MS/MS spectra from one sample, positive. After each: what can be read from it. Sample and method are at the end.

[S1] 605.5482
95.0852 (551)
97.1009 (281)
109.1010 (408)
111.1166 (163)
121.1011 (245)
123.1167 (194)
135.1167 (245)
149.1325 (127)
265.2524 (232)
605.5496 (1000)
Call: Main product ions: 135.1167 C10H15+, 109.1010 C8H13+, 97.1009 C7H13+, 95.0852 C7H11+. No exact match. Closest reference: DG 34:1 ([M+H-H2O]+ 577.5190), shifted by +28.0313 (+C2H4). (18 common, 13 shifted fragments) That gives C39H73O4+. The formula is firmer than the structure. RT 28.8 min.

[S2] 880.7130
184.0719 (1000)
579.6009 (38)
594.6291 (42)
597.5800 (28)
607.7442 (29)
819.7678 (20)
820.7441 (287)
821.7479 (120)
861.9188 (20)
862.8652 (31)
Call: [M+H]+ of PC O-44:4, C52H98NO7P (rule-based lipid annotation). RT 24.9 min.

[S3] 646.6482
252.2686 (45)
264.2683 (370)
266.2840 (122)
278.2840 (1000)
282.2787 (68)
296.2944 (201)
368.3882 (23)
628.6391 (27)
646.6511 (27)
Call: Assigned ions: 278.2840 C19H36N+, 264.2683 C18H34N+. Fragments are those of a ceramide. Mass fits Cer 43:1;O2, C43H85NO3, as [M+H-H2O]+. Sum composition; the individual chains are not resolved. RT 25.6 min.

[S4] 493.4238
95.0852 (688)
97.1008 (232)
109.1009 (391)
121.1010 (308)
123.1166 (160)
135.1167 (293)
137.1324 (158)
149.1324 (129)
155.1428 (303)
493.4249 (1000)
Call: Fragments: 109.1009 C8H13+, 95.0852 C7H11+. Ion formula C31H57O4+; adduct and structure open. Likely class: Glycerolipids. RT 26.7 min.

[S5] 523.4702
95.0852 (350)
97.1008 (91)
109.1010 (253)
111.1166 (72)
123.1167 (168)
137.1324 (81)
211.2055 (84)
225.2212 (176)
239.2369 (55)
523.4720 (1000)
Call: Main product ions: 225.2212 C15H29O+, 123.1167 C9H15+, 109.1010 C8H13+, 95.0852 C7H11+. Ion formula C33H63O4+; adduct and structure open. Likely class: Glycerolipids. RT 27.7 min.

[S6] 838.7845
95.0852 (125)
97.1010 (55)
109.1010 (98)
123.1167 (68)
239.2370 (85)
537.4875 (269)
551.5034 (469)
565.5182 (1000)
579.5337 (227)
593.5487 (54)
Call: Assigned ions: 579.5337 C37H71O4+, 565.5182 C36H69O4+, 551.5034 C35H67O4+, 537.4875 C34H65O4+, 109.1010 C8H13+, 95.0852 C7H11+. Lipid: TG 49:0 (C52H100O6, [M+NH4]+). RT 28.5 min.

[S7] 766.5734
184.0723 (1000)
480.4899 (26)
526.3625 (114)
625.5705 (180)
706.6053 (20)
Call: ether phosphatidylcholine; PC O-36:5; C44H80NO7P; [M+H]+. RT 19.7 min.

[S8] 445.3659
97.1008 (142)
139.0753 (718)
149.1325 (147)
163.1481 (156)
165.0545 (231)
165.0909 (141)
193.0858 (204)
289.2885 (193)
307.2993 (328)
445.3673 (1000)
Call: Peaks explained: 307.2993 C21H39O+, 193.0858 C11H13O3+, 165.0545 C9H9O3+, 139.0753 C8H11O2+. Ion formula C29H49O3+; adduct and structure open. RT 19.6 min.

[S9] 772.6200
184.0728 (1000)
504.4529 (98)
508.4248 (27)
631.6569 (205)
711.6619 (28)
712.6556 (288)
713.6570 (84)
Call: Fragments: 504.4529 C29H63NO3P+, 184.0728 C5H15NO4P+. [M+H]+ of PC O-36:2, C44H86NO7P (rule-based lipid annotation). Sum composition; the individual chains are not resolved. RT 22.8 min.

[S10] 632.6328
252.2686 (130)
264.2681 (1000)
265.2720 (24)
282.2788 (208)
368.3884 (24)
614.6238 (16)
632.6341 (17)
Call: Main product ions: 282.2788 C18H36NO+, 264.2681 C18H34N+. Ion formula C42H82NO2+; adduct and structure open. Likely class: Sphingolipids. RT 25.4 min.

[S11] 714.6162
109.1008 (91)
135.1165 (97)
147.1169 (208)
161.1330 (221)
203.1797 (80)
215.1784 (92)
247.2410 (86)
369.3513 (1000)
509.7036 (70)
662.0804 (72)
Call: Assigned ions: 369.3513 C27H45+, 161.1330 C12H17+. CE 22:6, C49H76O2, [M+NH4]+; cholesteryl ester by its class-specific fragments. RT 27.9 min.

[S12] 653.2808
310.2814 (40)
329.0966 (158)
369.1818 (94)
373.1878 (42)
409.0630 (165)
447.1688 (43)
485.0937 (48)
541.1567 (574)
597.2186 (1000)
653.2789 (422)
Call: Fragment formulas: 597.2186 C32H32F3N2O6+, 541.1567 C28H24F3N2O6+, 485.0937 C24H16F3N2O6+. Formula C36H39F3N2O6 ([M+H]+), rings plus double bonds: 17. No structure assigned. RT 9.9 min.

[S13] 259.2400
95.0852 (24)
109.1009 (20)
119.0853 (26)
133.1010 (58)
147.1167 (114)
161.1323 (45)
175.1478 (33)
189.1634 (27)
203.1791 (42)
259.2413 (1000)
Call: Peaks explained: 203.1791 C15H23+, 189.1634 C14H21+, 175.1478 C13H19+, 161.1323 C12H17+, 147.1167 C11H15+, 133.1010 C10H13+. Ion formula C19H31+; adduct and structure open. RT 28.6 min.

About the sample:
Organism or sample type: Homo sapiens
Mass spectrometer: LTQ Velos ETD
Method: LC-MS/MS lipidomics, positive mode
Material: blood plasma
Title: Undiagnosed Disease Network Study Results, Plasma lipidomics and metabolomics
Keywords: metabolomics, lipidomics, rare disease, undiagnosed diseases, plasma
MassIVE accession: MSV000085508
